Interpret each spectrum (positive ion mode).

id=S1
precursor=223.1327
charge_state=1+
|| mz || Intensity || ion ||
|| 58.0659 || 19.4 ||  ||
|| 79.0548 || 13.8 || C6H7+ loss of C7H12O3 ||
|| 81.0701 || 5.2 || C6H9+ loss of C7H10O3 ||
|| 91.0546 || 16.0 || C7H7+ loss of C6H12O3 ||
|| 92.0221 || 6.2 ||  ||
|| 93.0702 || 30.7 || C7H9+ loss of C6H10O3 ||
|| 95.0861 || 3.7 || C7H11+ loss of C6H8O3 ||
|| 98.9755 || 6.6 ||  ||
|| 107.0858 || 4.2 || C8H11+ loss of C5H8O3 ||
|| 109.1011 || 4.5 || C8H13+ loss of C5H6O3 ||
|| 116.9680 || 10.5 ||  ||
|| 119.0491 || 22.7 || C8H7O+ loss of C5H12O2 ||
|| 121.0648 || 10.2 || C8H9O+ loss of C5H10O2 ||
|| 123.1170 || 3.6 || C9H15+ loss of C4H4O3 ||
|| 135.0437 || 33.5 || C8H7O2+ loss of C5H12O ||
|| 149.0232 || 4.5 ||  ||
|| 153.0545 || 15.9 || C8H9O3+ loss of C5H10 ||
|| 163.1485 || 3.8 ||  ||
|| 165.0544 || 25.0 || C9H9O3+ loss of C4H10 ||
|| 167.0699 || 20.3 || C9H11O3+ loss of C4H8 ||
|| 178.1222 || 20.9 ||  ||
|| 223.1327 || 100.0 || C13H19O3+ (precursor) ||
END
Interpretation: C13H19O3+; most likely C13H18O3 as [M+H]+. No structure assigned. tR 169 s.

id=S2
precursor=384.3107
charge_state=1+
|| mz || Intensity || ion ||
|| 57.0707 || 2.5 ||  ||
|| 59.0611 || 8.7 ||  ||
|| 60.0816 || 16.7 || C3H10N+ ||
|| 67.0550 || 2.3 ||  ||
|| 69.0706 || 3.7 ||  ||
|| 71.0501 || 2.4 ||  ||
|| 81.0704 || 3.6 ||  ||
|| 83.0860 || 3.8 ||  ||
|| 85.0290 || 100.0 || C4H5O2+ ||
|| 85.1018 || 2.7 ||  ||
|| 92.0239 || 2.8 ||  ||
|| 93.0703 || 2.4 ||  ||
|| 97.1020 || 2.8 ||  ||
|| 99.0445 || 57.5 || C5H7O2+ ||
|| 103.0755 || 3.8 ||  ||
|| 107.0856 || 2.3 ||  ||
|| 109.1013 || 2.8 ||  ||
|| 109.9653 || 2.1 ||  ||
|| 149.0594 || 15.8 || C9H9O2+ ||
|| 157.0497 || 2.8 ||  ||
|| 325.2383 || 2.7 ||  ||
|| 384.3095 || 80.1 || C22H42NO4+ (precursor) ||
END
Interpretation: CAR 15:1, C22H41NO4, [M+H]+; acylcarnitine by its class-specific fragments. The chain is known only by its carbons and double bonds. tR 171 s.

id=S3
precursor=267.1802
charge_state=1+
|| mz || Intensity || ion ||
|| 58.0659 || 27.3 ||  ||
|| 59.0500 || 39.8 || C3H7O+ ||
|| 73.0654 || 4.9 || C4H9O+ loss of C8H18O5 ||
|| 84.0811 || 3.4 ||  ||
|| 85.0286 || 5.5 || C4H5O2+ loss of C8H22O4 ||
|| 87.0445 || 4.9 || C4H7O2+ loss of C8H20O4 ||
|| 89.0601 || 100.0 || C4H9O2+ loss of C8H18O4 ||
|| 92.0234 || 3.8 ||  ||
|| 98.0969 || 3.7 ||  ||
|| 103.0756 || 12.3 || C5H11O2+ loss of C7H16O4 ||
|| 117.0549 || 16.9 || C5H9O3+ loss of C7H18O3 ||
|| 119.0495 || 6.1 || C8H7O+ loss of C4H20O5 ||
|| 122.0718 || 3.5 ||  ||
|| 133.0858 || 33.8 || C6H13O3+ loss of C6H14O3 ||
|| 136.0619 || 3.8 ||  ||
|| 140.1433 || 15.8 ||  ||
|| 147.1017 || 11.5 || C7H15O3+ loss of C5H12O3 ||
|| 155.0539 || 3.4 ||  ||
|| 203.0791 || 5.3 ||  ||
|| 210.0495 || 6.2 ||  ||
|| 236.0291 || 5.0 ||  ||
|| 236.1269 || 4.0 ||  ||
END
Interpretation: C12H27O6+; most likely C12H26O6 as [M+H]+. No structure assigned. Likely class: Organooxygen compounds. tR 101 s.
Ranked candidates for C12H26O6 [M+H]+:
CC(O)COCCOCCOCCOCC(C)O 8%
CC(CO)OCCOCCOCCOC(C)CO 5%
OCCCOCCOCCOCCOCCCO 5%
CC(CO)OCC(C)OCCOCCOCCO (in silico) 4%
CC(O)COC(C)COCCOCCOCCO (in silico) 3%
not listed 75%

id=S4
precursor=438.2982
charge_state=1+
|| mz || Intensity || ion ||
|| 57.0708 || 17.2 || C4H9+ ||
|| 58.0659 || 2.7 ||  ||
|| 67.0549 || 7.4 || C5H7+ ||
|| 69.0706 || 5.5 || C5H9+ ||
|| 71.0862 || 18.3 || C5H11+ ||
|| 81.0705 || 13.2 || C6H9+ ||
|| 83.0860 || 7.1 || C6H11+ ||
|| 85.1018 || 12.0 || C6H13+ ||
|| 92.0216 || 8.2 ||  ||
|| 95.0859 || 21.1 || C7H11+ ||
|| 97.1017 || 8.2 || C7H13+ ||
|| 98.9846 || 27.7 || H4O4P+ ||
|| 105.0701 || 2.7 ||  ||
|| 109.1014 || 9.2 || C8H13+ ||
|| 111.1173 || 4.9 || C8H15+ ||
|| 123.1169 || 4.6 || C9H15+ ||
|| 149.0235 || 2.8 ||  ||
|| 155.0102 || 100.0 || C3H8O5P+ ||
|| 267.2678 || 10.0 ||  ||
|| 421.2711 || 46.6 ||  ||
|| 422.2742 || 2.6 ||  ||
END
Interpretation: Composition C21H45NO6P+; not identified further. tR 285 s.
Ranked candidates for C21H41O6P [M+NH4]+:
CPA(18:0/0:0), CCCCCCCCCCCCCCCCCC(=O)OCC1COP(=O)(O)O1 45%
CCCCCCCC=CCCCCCCCCC1OCC(COP(=O)(O)O)O1 3%
not listed 52%

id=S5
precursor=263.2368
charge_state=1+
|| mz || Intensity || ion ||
|| 57.0707 || 12.2 || C4H9+ ||
|| 67.0550 || 61.1 || C5H7+ loss of C13H24O ||
|| 69.0705 || 17.4 || C5H9+ loss of C13H22O ||
|| 79.0548 || 16.6 || C6H7+ loss of C12H24O ||
|| 81.0704 || 83.4 || C6H9+ loss of C12H22O ||
|| 83.0860 || 16.2 || C6H11+ loss of C12H20O ||
|| 91.0545 || 17.2 || C7H7+ loss of C11H24O ||
|| 93.0704 || 19.5 || C7H9+ loss of C11H22O ||
|| 95.0859 || 83.0 || C7H11+ loss of C11H20O ||
|| 107.0859 || 19.5 || C8H11+ loss of C10H20O ||
|| 109.1014 || 50.9 || C8H13+ loss of C10H18O ||
|| 119.0856 || 7.2 || C9H11+ loss of C9H20O ||
|| 121.1012 || 30.8 || C9H13+ loss of C9H18O ||
|| 123.1169 || 28.1 || C9H15+ loss of C9H16O ||
|| 133.1013 || 16.2 || C10H13+ loss of C8H18O ||
|| 135.1169 || 15.5 || C10H15+ loss of C8H16O ||
|| 149.1325 || 13.1 || C11H17+ loss of C7H14O ||
|| 151.1478 || 12.5 || C11H19+ loss of C7H12O ||
|| 161.1320 || 17.5 || C12H17+ loss of C6H14O ||
|| 165.1639 || 14.6 || C12H21+ loss of C6H10O ||
|| 245.2262 || 43.4 || C18H29+ loss of H2O ||
|| 263.2365 || 100.0 || C18H31O+ (precursor) ||
END
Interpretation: Composition C18H31O+; not identified further. Likely class: Fatty Acyls. tR 279 s.

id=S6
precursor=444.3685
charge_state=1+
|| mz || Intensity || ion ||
|| 60.0816 || 11.1 || C3H10N+ ||
|| 85.0290 || 100.0 || C4H5O2+ ||
|| 103.0396 || 2.1 ||  ||
|| 144.1016 || 2.1 ||  ||
|| 145.0493 || 3.2 ||  ||
|| 444.3681 || 67.0 || C25H50NO5+ (precursor) ||
END
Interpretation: Level 3: CAR 18:0;O | C25H49NO5 | [M+H]+. Only the carbons, unsaturation and extra oxygens of the chain are known. tR 249 s.

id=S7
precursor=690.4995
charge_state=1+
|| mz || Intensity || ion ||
|| 55.0550 || 6.5 || C4H7+ ||
|| 57.0706 || 17.0 || C4H9+ ||
|| 59.0499 || 100.0 || C3H7O+ ||
|| 73.0289 || 7.9 || C3H5O2+ ||
|| 73.0655 || 5.4 || C4H9O+ ||
|| 87.0446 || 14.0 || C4H7O2+ ||
|| 87.0808 || 8.6 || C5H11O+ ||
|| 89.0602 || 90.7 || C4H9O2+ ||
|| 101.0601 || 9.7 || C5H9O2+ ||
|| 101.0965 || 18.7 || C6H13O+ ||
|| 103.0757 || 25.4 || C5H11O2+ ||
|| 115.1119 || 10.2 || C7H15O+ ||
|| 117.0912 || 5.4 || C6H13O2+ ||
|| 131.1064 || 5.9 || C7H15O2+ ||
|| 133.0858 || 30.6 || C6H13O3+ ||
|| 145.1222 || 12.8 || C8H17O2+ ||
|| 147.1013 || 9.7 || C7H15O3+ ||
|| 159.1377 || 26.6 || C9H19O2+ ||
|| 177.1117 || 7.4 ||  ||
|| 191.1277 || 7.4 || C9H19O4+ ||
|| 203.1642 || 6.9 || C11H23O3+ ||
|| 690.4980 || 27.5 || C33H72NO13+ (precursor) ||
END
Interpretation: C33H72NO13+; most likely C33H68O13 as [M+NH4]+. No structure assigned. Likely class: Organooxygen compounds. tR 128 s.

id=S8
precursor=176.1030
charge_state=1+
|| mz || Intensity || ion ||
|| 60.0564 || 31.9 ||  ||
|| 70.0658 || 100.0 || C4H8N+ loss of C2H6N2O3 ||
|| 71.0690 || 3.8 ||  ||
|| 84.0812 || 3.6 ||  ||
|| 88.0221 || 16.7 ||  ||
|| 92.9321 || 18.9 ||  ||
|| 112.0760 || 7.0 ||  ||
|| 112.0875 || 4.1 || C5H10N3+ loss of CH2O2 + H2O ||
|| 113.0712 || 40.2 || C5H9N2O+ loss of CH5NO2 ||
|| 114.0551 || 6.9 || C5H8NO2+ loss of CH6N2O ||
|| 115.0869 || 9.1 || C5H11N2O+ loss of CH3NO2 ||
|| 116.0708 || 36.0 || C5H10NO2+ loss of CH4N2O ||
|| 116.9682 || 62.2 ||  ||
|| 117.0548 || 9.2 || C5H9O3+ loss of CH5N3 ||
|| 118.0864 || 86.4 || C5H12NO2+ loss of CH2N2O ||
|| 130.0323 || 11.1 ||  ||
|| 130.0976 || 9.6 || C5H12N3O+ loss of CH2O2 ||
|| 133.9583 || 11.9 ||  ||
|| 134.9786 || 6.4 ||  ||
|| 136.0481 || 3.7 ||  ||
|| 158.0924 || 9.8 || C6H12N3O2+ loss of H2O ||
|| 159.0763 || 68.1 || C6H11N2O3+ loss of NH3 ||
END
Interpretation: C6H14N3O3+; most likely C6H13N3O3 as [M+H]+. No structure assigned. tR 95 s.
Ranked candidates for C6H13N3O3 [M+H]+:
Citrulline, NC(=O)NCCCC(N)C(=O)O 22%
not listed 78%

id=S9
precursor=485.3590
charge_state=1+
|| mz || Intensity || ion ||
|| 53.9292 || 4.0 ||  ||
|| 81.0704 || 3.9 || C6H9+ ||
|| 84.0812 || 8.2 || C5H10N+ ||
|| 102.0917 || 84.8 || C5H12NO+ ||
|| 103.0952 || 3.4 ||  ||
|| 123.1166 || 8.6 || C9H15+ ||
|| 128.1071 || 5.0 || C7H14NO+ ||
|| 184.1695 || 48.1 || C11H22NO+ ||
|| 202.1075 || 4.9 || C9H16NO4+ ||
|| 302.1975 || 8.7 || C15H28NO5+ loss of C11H21NO ||
|| 385.2685 || 7.2 ||  ||
|| 485.3582 || 100.0 || C26H49N2O6+ (precursor) ||
END
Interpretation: C26H49N2O6+; most likely C26H48N2O6 as [M+H]+. No structure assigned. tR 95 s.
Ranked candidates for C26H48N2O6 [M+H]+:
CC1(C)CC(OC(=O)CCC(=O)OC2CC(C)(C)N(CCO)C(C)(C)C2)CC(C)(C)N1CCO 49%
CCON1C(C)(C)CC(OC(=O)CCC(=O)OC2CC(C)(C)N(OCC)C(C)(C)C2)CC1(C)C 5%
not listed 46%

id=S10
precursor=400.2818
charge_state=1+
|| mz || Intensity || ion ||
|| 57.0707 || 5.3 || C4H9+ ||
|| 60.0815 || 6.1 || C3H10N+ ||
|| 71.0862 || 5.8 || C5H11+ ||
|| 81.0708 || 3.5 || C6H9+ ||
|| 83.0862 || 13.9 || C6H11+ ||
|| 85.0291 || 31.3 || C4H5O2+ ||
|| 89.0599 || 4.9 ||  ||
|| 95.0858 || 8.0 || C7H11+ ||
|| 97.1016 || 3.9 || C7H13+ ||
|| 102.9475 || 4.0 ||  ||
|| 109.1015 || 6.1 || C8H13+ ||
|| 123.1171 || 3.8 || C9H15+ ||
|| 131.1535 || 4.6 ||  ||
|| 137.0456 || 3.9 ||  ||
|| 137.9629 || 3.6 ||  ||
|| 142.9021 || 4.3 ||  ||
|| 296.0226 || 5.3 ||  ||
|| 354.3360 || 16.3 ||  ||
|| 400.2825 || 100.0 || C23H39NNaO3+ (precursor) ||
END
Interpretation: Composition C23H39NNaO3+; not identified further. Likely class: Carboxylic acids and derivatives. Another ion of the same compound would help confirm this. tR 280 s.

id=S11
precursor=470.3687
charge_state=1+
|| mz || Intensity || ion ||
|| 55.0550 || 18.3 || C4H7+ ||
|| 57.0707 || 38.2 || C4H9+ ||
|| 59.0499 || 100.0 || C3H7O+ ||
|| 69.0705 || 9.2 || C5H9+ ||
|| 83.0861 || 17.2 || C6H11+ ||
|| 87.0448 || 6.2 || C4H7O2+ ||
|| 87.0810 || 25.7 || C5H11O+ ||
|| 89.0602 || 80.7 || C4H9O2+ ||
|| 101.0600 || 5.8 || C5H9O2+ ||
|| 101.0964 || 56.6 || C6H13O+ ||
|| 103.0757 || 39.5 || C5H11O2+ ||
|| 115.1120 || 8.7 || C7H15O+ ||
|| 131.1066 || 11.4 || C7H15O2+ ||
|| 145.1221 || 39.3 || C8H17O2+ ||
|| 159.1377 || 64.6 || C9H19O2+ ||
|| 161.1174 || 6.5 || C8H17O3+ ||
|| 203.1639 || 41.3 || C11H23O3+ ||
|| 217.1795 || 18.0 || C12H25O3+ ||
|| 410.2202 || 5.6 ||  ||
|| 453.3418 || 52.0 ||  ||
|| 454.3464 || 7.2 ||  ||
|| 470.3697 || 20.2 || C23H52NO8+ (precursor) ||
END
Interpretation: C23H52NO8+; most likely C23H48O8 as [M+NH4]+. No structure assigned. Likely class: Organooxygen compounds. tR 139 s.
Ranked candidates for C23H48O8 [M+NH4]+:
CCCCOCCCOCCOCCOCCOCCOCCOCCOCCCC (in silico) 8%
CCCCCOCCOCCOCCOCCOCCOCCOCCOCCCC 4%
not listed 88%

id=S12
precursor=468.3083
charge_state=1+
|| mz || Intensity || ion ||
|| 52.0344 || 2.5 ||  ||
|| 60.0816 || 6.4 || C3H10N+ ||
|| 71.0498 || 4.8 || C4H7O+ ||
|| 83.0498 || 7.2 || C5H7O+ ||
|| 86.0970 || 31.3 || C5H12N+ ||
|| 97.0053 || 13.0 || CH6O3P+ ||
|| 101.0597 || 2.7 ||  ||
|| 104.1074 || 79.5 || C5H14NO+ ||
|| 117.0100 || 2.8 ||  ||
|| 119.0701 || 2.7 ||  ||
|| 124.9999 || 10.6 || C2H6O4P+ ||
|| 146.9816 || 19.7 ||  ||
|| 159.0204 || 8.6 || C6H8O3P+ ||
|| 184.0732 || 100.0 || C5H15NO4P+ ||
|| 197.0570 || 4.2 || C6H14O5P+ ||
|| 215.0648 || 4.0 ||  ||
|| 215.0856 || 3.8 ||  ||
|| 285.2426 || 4.1 || C17H33O3+ loss of C5H14NO4P ||
|| 371.1986 || 3.0 ||  ||
|| 389.2092 || 2.9 ||  ||
|| 450.2973 || 7.7 ||  ||
|| 468.3086 || 51.9 || C22H47NO7P+ (precursor) ||
END
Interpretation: Composition C22H47NO7P+; not identified further. Likely class: Glycerophospholipids. tR 183 s.

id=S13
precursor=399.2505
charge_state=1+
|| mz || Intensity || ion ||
|| 55.0551 || 18.7 || C4H7+ ||
|| 57.0707 || 54.7 || C4H9+ ||
|| 59.0499 || 3.9 ||  ||
|| 59.0611 || 10.5 ||  ||
|| 60.0814 || 9.2 ||  ||
|| 83.0861 || 24.0 || C6H11+ ||
|| 85.0288 || 14.9 || C4H5O2+ ||
|| 92.0229 || 7.0 ||  ||
|| 98.9846 || 18.1 || H4O4P+ ||
|| 101.0966 || 33.0 || C6H13O+ ||
|| 109.1016 || 6.2 || C8H13+ ||
|| 119.0857 || 12.9 || C9H11+ ||
|| 120.0892 || 7.2 ||  ||
|| 125.0000 || 3.5 ||  ||
|| 143.0099 || 13.0 || C2H8O5P+ ||
|| 199.0728 || 100.0 || C6H16O5P+ ||
|| 223.1330 || 3.2 ||  ||
|| 231.0776 || 7.0 ||  ||
|| 299.1272 || 2.8 ||  ||
|| 299.1616 || 95.8 ||  ||
|| 355.2025 || 2.9 ||  ||
|| 399.2500 || 56.5 || C18H40O7P+ (precursor) ||
END
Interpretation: Best structure, with high confidence: Tri(butoxyethyl)phosphate, CCCCOCCOP(=O)(OCCOCCCC)OCCOCCCC (C18H39O7P, [M+H]+). tR 176 s.
Ranked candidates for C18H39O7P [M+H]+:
Tri(butoxyethyl)phosphate, CCCCOCCOP(=O)(OCCOCCCC)OCCOCCCC 95%
not listed 5%

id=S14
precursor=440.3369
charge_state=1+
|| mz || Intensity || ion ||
|| 57.0707 || 7.4 || C4H9+ ||
|| 59.0499 || 61.0 || C3H7O+ ||
|| 81.0705 || 8.8 || C6H9+ ||
|| 85.0290 || 55.2 || C4H5O2+ ||
|| 95.0859 || 8.1 || C7H11+ ||
|| 107.0858 || 6.6 || C8H11+ ||
|| 115.0755 || 8.6 || C6H11O2+ ||
|| 115.1120 || 8.2 || C7H15O+ ||
|| 119.0857 || 10.2 || C9H11+ ||
|| 159.1168 || 10.4 || C12H15+ ||
|| 173.1539 || 15.0 || C10H21O2+ ||
|| 213.1632 || 10.5 ||  ||
|| 227.1432 || 8.1 || C16H19O+ ||
|| 227.1795 || 7.5 || C17H23+ ||
|| 319.2428 || 9.8 ||  ||
|| 337.2513 || 11.5 ||  ||
|| 369.2787 || 100.0 || C25H37O2+ loss of H9NO3 ||
|| 370.2814 || 10.9 ||  ||
|| 387.2890 || 63.4 ||  ||
|| 388.2923 || 7.2 ||  ||
|| 423.3315 || 11.1 ||  ||
|| 440.3362 || 44.3 || C25H46NO5+ (precursor) ||
END
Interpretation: Lipid: CAR 18:2;O (C25H45NO5, [M+H]+). The places of the oxygens and of any double bond are not determined. tR 162 s.

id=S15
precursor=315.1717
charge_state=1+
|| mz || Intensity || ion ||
|| 57.0707 || 16.7 || C4H9+ ||
|| 69.0707 || 4.4 || C5H9+ ||
|| 71.0861 || 3.9 ||  ||
|| 85.0289 || 3.2 ||  ||
|| 85.1021 || 2.5 ||  ||
|| 91.0545 || 3.7 ||  ||
|| 97.1021 || 2.8 ||  ||
|| 107.0932 || 2.2 ||  ||
|| 119.0857 || 26.0 || C9H11+ loss of C7H17O4P ||
|| 121.0652 || 4.7 || C8H9O+ loss of C8H19O3P ||
|| 147.1167 || 4.9 || C11H15+ loss of C5H13O4P ||
|| 165.0922 || 2.4 ||  ||
|| 194.8828 || 2.3 ||  ||
|| 203.0465 || 100.0 || C8H12O4P+ loss of C8H16 ||
|| 259.1091 || 78.6 ||  ||
|| 277.8066 || 2.5 ||  ||
|| 280.2350 || 2.5 ||  ||
|| 296.3318 || 4.8 ||  ||
|| 301.2113 || 2.4 ||  ||
|| 315.1701 || 4.7 || C16H28O4P+ (precursor) ||
END
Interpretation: C16H28O4P+; most likely C16H27O4P as [M+H]+. No structure assigned. tR 181 s.
Ranked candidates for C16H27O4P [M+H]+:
COP(=O)(OC)Oc1ccc(C(C)(C)C)cc1C(C)(C)C (in silico) 19%
not listed 81%

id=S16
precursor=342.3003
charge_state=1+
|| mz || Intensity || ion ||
|| 57.0708 || 16.7 || C4H9+ ||
|| 67.0550 || 8.7 || C5H7+ ||
|| 69.0706 || 8.8 || C5H9+ ||
|| 71.0497 || 14.8 || C4H7O+ ||
|| 71.0862 || 11.5 || C5H11+ ||
|| 81.0705 || 16.7 || C6H9+ ||
|| 83.0862 || 10.5 || C6H11+ ||
|| 85.1017 || 3.7 ||  ||
|| 86.0607 || 7.0 || C4H8NO+ ||
|| 92.0232 || 4.8 ||  ||
|| 95.0861 || 15.7 || C7H11+ ||
|| 97.1016 || 7.3 || C7H13+ ||
|| 104.0711 || 29.9 || C4H10NO2+ ||
|| 109.1015 || 9.6 || C8H13+ ||
|| 240.2696 || 5.8 || C16H34N+ loss of C4H6O3 ||
|| 266.2850 || 3.4 ||  ||
|| 267.2681 || 100.0 || C18H35O+ loss of C2H5NO2 ||
|| 268.2718 || 6.1 ||  ||
|| 283.2635 || 16.0 || C18H35O2+ loss of C2H5NO ||
|| 310.2744 || 40.6 || C19H36NO2+ loss of CH4O ||
|| 311.2779 || 2.3 ||  ||
|| 342.2998 || 11.0 || C20H40NO3+ (precursor) ||
END
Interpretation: Composition C20H40NO3+; not identified further. tR 330 s.

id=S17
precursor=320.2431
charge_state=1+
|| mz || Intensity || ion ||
|| 58.0659 || 2.4 ||  ||
|| 68.0492 || 2.1 ||  ||
|| 69.0706 || 50.4 || C5H9+ ||
|| 109.1015 || 2.8 ||  ||
|| 111.1170 || 100.0 || C8H15+ ||
|| 129.1275 || 12.7 || C8H17O+ loss of C8H17NO4 ||
|| 199.1687 || 40.0 ||  ||
|| 215.1643 || 3.1 ||  ||
|| 282.1660 || 2.7 ||  ||
|| 300.2780 || 2.4 ||  ||
|| 303.1354 || 10.1 ||  ||
END
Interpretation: C16H34NO5+; most likely C16H30O5 as [M+NH4]+. No structure assigned. tR 155 s.

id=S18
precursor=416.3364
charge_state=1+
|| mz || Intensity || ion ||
|| 60.0814 || 8.2 || C3H10N+ ||
|| 69.0706 || 3.1 ||  ||
|| 81.0703 || 2.7 ||  ||
|| 83.0860 || 2.2 ||  ||
|| 85.0290 || 100.0 || C4H5O2+ ||
|| 92.0190 || 3.3 ||  ||
|| 92.0243 || 2.9 ||  ||
|| 95.0861 || 2.2 ||  ||
|| 103.0395 || 2.2 ||  ||
|| 109.1016 || 2.0 ||  ||
|| 119.0856 || 42.6 || C9H11+ ||
|| 120.0888 || 11.5 ||  ||
|| 144.1023 || 3.1 ||  ||
|| 145.0495 || 3.5 ||  ||
|| 416.3364 || 60.6 || C23H46NO5+ (precursor) ||
END
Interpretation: [M+H]+ of CAR 16:0;O, C23H45NO5 (rule-based lipid annotation). Only the carbons, unsaturation and extra oxygens of the chain are known. tR 182 s.

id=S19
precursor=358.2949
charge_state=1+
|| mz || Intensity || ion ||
|| 60.0816 || 3.2 ||  ||
|| 71.0497 || 2.9 ||  ||
|| 85.0289 || 18.5 || C4H5O2+ ||
|| 99.0444 || 100.0 || C5H7O2+ ||
|| 299.2215 || 4.3 ||  ||
|| 358.2946 || 42.9 || C20H40NO4+ (precursor) ||
END
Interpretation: Composition C20H40NO4+; not identified further. Likely class: Fatty Acyls. tR 150 s.

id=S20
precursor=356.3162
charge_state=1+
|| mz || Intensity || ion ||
|| 55.0550 || 2.2 ||  ||
|| 57.0708 || 8.7 || C4H9+ ||
|| 59.0499 || 2.7 ||  ||
|| 67.0548 || 2.2 ||  ||
|| 69.0707 || 2.9 ||  ||
|| 71.0862 || 7.7 || C5H11+ ||
|| 72.0815 || 100.0 || C4H10N+ ||
|| 81.0704 || 5.4 || C6H9+ ||
|| 83.0861 || 4.8 || C6H11+ ||
|| 85.1016 || 4.6 || C6H13+ ||
|| 92.0198 || 2.4 ||  ||
|| 95.0860 || 8.6 || C7H11+ ||
|| 97.1018 || 2.6 ||  ||
|| 103.0759 || 12.3 || C5H11O2+ ||
|| 104.0792 || 2.5 ||  ||
|| 109.1015 || 6.2 || C8H13+ ||
|| 118.0865 || 69.1 || C5H12NO2+ ||
|| 267.2683 || 9.5 || C18H35O+ loss of C3H7NO2 ||
|| 324.2898 || 5.3 || C20H38NO2+ loss of CH4O ||
|| 337.3661 || 15.8 ||  ||
|| 338.3768 || 19.1 ||  ||
|| 356.3186 || 8.0 || C21H42NO3+ (precursor) ||
END
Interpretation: C21H42NO3+; most likely C21H41NO3 as [M+H]+. No structure assigned. Likely class: Carboxylic acids and derivatives. tR 330 s.

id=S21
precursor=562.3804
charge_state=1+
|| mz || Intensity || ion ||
|| 59.0500 || 26.7 || C3H7O+ ||
|| 73.0291 || 8.4 || C3H5O2+ ||
|| 73.0654 || 2.3 ||  ||
|| 85.0652 || 2.3 ||  ||
|| 87.0446 || 21.4 || C4H7O2+ ||
|| 89.0603 || 100.0 || C4H9O2+ ||
|| 90.0635 || 2.7 ||  ||
|| 92.0187 || 3.2 ||  ||
|| 92.0247 || 3.8 ||  ||
|| 101.0602 || 5.7 || C5H9O2+ ||
|| 103.0394 || 9.1 || C4H7O3+ ||
|| 103.0757 || 13.0 || C5H11O2+ ||
|| 117.0547 || 2.2 ||  ||
|| 131.0703 || 2.1 ||  ||
|| 133.0860 || 44.0 || C6H13O3+ ||
|| 147.1017 || 11.9 || C7H15O3+ ||
|| 177.1120 || 12.7 || C8H17O4+ ||
|| 191.1280 || 6.1 || C9H19O4+ ||
|| 235.1542 || 5.4 || C11H23O5+ ||
|| 545.3566 || 10.1 || C25H53O12+ loss of NH3 ||
|| 562.3870 || 9.7 || C25H56NO12+ (precursor) ||
END
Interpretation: C25H56NO12+; most likely C25H52O12 as [M+NH4]+. No structure assigned. Likely class: Organooxygen compounds. tR 107 s.
Ranked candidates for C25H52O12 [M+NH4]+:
CC(C)OCCOCCOCCOCCOCCOCCOCCOCCOCCOCCOCCO 6%
CCOCCOCCOCCOCCOCCOCCOCCOCCOCCOCCOCCOC 5%
CC(COCCOCCOCCOCCOCCO)OCC(C)OCC(C)OCCOCCOCCO (in silico) 4%
not listed 85%

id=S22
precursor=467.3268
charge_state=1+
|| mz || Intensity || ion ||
|| 67.0549 || 6.3 || C5H7+ ||
|| 69.0704 || 4.7 || C5H9+ ||
|| 71.0861 || 5.6 || C5H11+ ||
|| 81.0705 || 7.2 || C6H9+ ||
|| 89.0602 || 6.1 ||  ||
|| 93.0702 || 4.2 || C7H9+ ||
|| 95.0858 || 10.4 || C7H11+ ||
|| 99.0446 || 14.2 || C5H7O2+ ||
|| 130.0652 || 5.7 || C9H8N+ ||
|| 132.0807 || 7.2 || C9H10N+ ||
|| 144.0803 || 4.4 || C10H10N+ ||
|| 146.0599 || 25.6 || C9H8NO+ ||
|| 159.0915 || 38.3 || C10H11N2+ ||
|| 188.0705 || 100.0 || C11H10NO2+ ||
|| 189.0741 || 4.6 ||  ||
|| 205.0968 || 42.2 || C11H13N2O2+ ||
|| 403.3567 || 15.8 ||  ||
|| 413.3405 || 7.0 ||  ||
|| 421.3145 || 7.3 ||  ||
|| 431.3503 || 16.5 ||  ||
|| 449.3616 || 6.3 ||  ||
|| 467.3273 || 15.2 || C29H43N2O3+ (precursor) ||
END
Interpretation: C29H43N2O3+; most likely C29H42N2O3 as [M+H]+. No structure assigned. tR 268 s.

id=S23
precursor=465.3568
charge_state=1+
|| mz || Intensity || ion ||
|| 67.0549 || 11.3 || C5H7+ ||
|| 71.0862 || 41.6 || C5H11+ ||
|| 81.0703 || 30.8 || C6H9+ ||
|| 83.0861 || 18.1 || C6H11+ ||
|| 91.0544 || 11.2 || C7H7+ ||
|| 92.0194 || 23.9 ||  ||
|| 93.0701 || 16.8 || C7H9+ ||
|| 95.0859 || 35.4 || C7H11+ ||
|| 99.0807 || 20.1 || C6H11O+ ||
|| 105.0703 || 23.0 || C8H9+ ||
|| 107.0857 || 20.5 || C8H11+ ||
|| 119.0857 || 20.8 || C9H11+ ||
|| 145.1010 || 23.5 || C11H13+ ||
|| 161.1323 || 19.4 || C12H17+ ||
|| 270.3160 || 25.3 ||  ||
|| 315.2308 || 24.8 ||  ||
|| 331.2614 || 10.5 ||  ||
|| 387.3249 || 30.2 ||  ||
|| 401.3398 || 23.7 ||  ||
|| 411.3258 || 50.5 || C28H43O2+ loss of 3 H2O ||
|| 429.3368 || 100.0 || C28H45O3+ loss of 2 H2O ||
|| 447.3482 || 53.2 || C28H47O4+ loss of H2O ||
END
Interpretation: Composition C28H49O5+; not identified further. tR 251 s.

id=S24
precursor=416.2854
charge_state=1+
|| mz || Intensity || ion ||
|| 58.0660 || 13.1 ||  ||
|| 59.0499 || 21.6 || C3H7O+ ||
|| 87.0446 || 9.1 || C4H7O2+ ||
|| 89.0602 || 100.0 || C4H9O2+ ||
|| 103.0391 || 5.5 || C4H7O3+ ||
|| 103.0757 || 10.7 || C5H11O2+ ||
|| 114.0665 || 20.7 ||  ||
|| 117.0549 || 6.5 || C5H9O3+ ||
|| 133.0858 || 44.8 || C6H13O3+ ||
|| 136.0480 || 8.8 ||  ||
|| 140.1433 || 7.1 ||  ||
|| 147.1012 || 10.0 || C7H15O3+ ||
|| 156.1378 || 16.3 || C9H18NO+ ||
|| 177.1118 || 13.0 || C8H17O4+ ||
|| 191.1277 || 7.7 || C9H19O4+ ||
|| 216.1226 || 5.8 ||  ||
|| 235.1547 || 5.6 ||  ||
|| 303.1201 || 6.8 ||  ||
|| 331.1640 || 9.4 ||  ||
|| 341.2154 || 2.9 ||  ||
|| 399.2580 || 40.0 ||  ||
|| 400.2616 || 3.2 ||  ||
END
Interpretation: C18H42NO9+; most likely C18H38O9 as [M+NH4]+. No structure assigned. Likely class: Organooxygen compounds. tR 106 s.
Ranked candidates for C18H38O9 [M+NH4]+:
COCCOCCOCCOCCOCCOCCOCCOCCOC 20%
COCCOCCCOCCOCCOCCOCCOCCOCCO 4%
not listed 76%

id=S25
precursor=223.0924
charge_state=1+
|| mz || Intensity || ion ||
|| 58.0659 || 11.5 || C3H8N+ loss of C4H7NO6 ||
|| 60.0452 || 17.0 || C2H6NO+ loss of C5H9NO5 ||
|| 60.0816 || 3.7 ||  ||
|| 61.0404 || 100.0 ||  ||
|| 79.0548 || 6.4 || C6H7+ loss of CH8N2O6 ||
|| 84.0449 || 4.5 || C4H6NO+ loss of C3H9NO5 ||
|| 85.0290 || 17.0 || C4H5O2+ loss of C3H10N2O4 ||
|| 91.0547 || 5.3 ||  ||
|| 92.0203 || 3.7 ||  ||
|| 93.0703 || 19.8 ||  ||
|| 97.0289 || 20.7 || C5H5O2+ loss of C2H10N2O4 ||
|| 103.0503 || 4.3 || C3H7N2O2+ loss of C4H8O4 ||
|| 109.0284 || 3.8 ||  ||
|| 119.0492 || 7.7 ||  ||
|| 121.0647 || 9.4 ||  ||
|| 126.0550 || 4.6 || C6H8NO2+ loss of CH7NO4 ||
|| 127.0390 || 6.0 || C6H7O3+ loss of CH8N2O3 ||
|| 144.0654 || 20.2 || C6H10NO3+ loss of CH5NO3 ||
|| 152.0340 || 4.8 || C7H6NO3+ loss of H9NO3 ||
|| 162.0757 || 5.9 || C6H12NO4+ loss of CH3NO2 ||
|| 165.0544 || 22.8 ||  ||
|| 178.1228 || 5.1 ||  ||
END
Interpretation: C7H15N2O6+; most likely C7H14N2O6 as [M+H]+. No structure assigned. Likely class: Organooxygen compounds. tR 95 s.
Ranked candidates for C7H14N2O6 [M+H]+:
NC(=O)NC1OC(CO)C(O)C(O)C1O 49%
not listed 51%

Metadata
Source: Homo sapiens
Acquired on: Q-Exactive MS
Study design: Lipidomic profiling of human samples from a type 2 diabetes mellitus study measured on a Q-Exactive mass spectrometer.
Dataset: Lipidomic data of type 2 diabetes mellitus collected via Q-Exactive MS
Tags: metabolomics
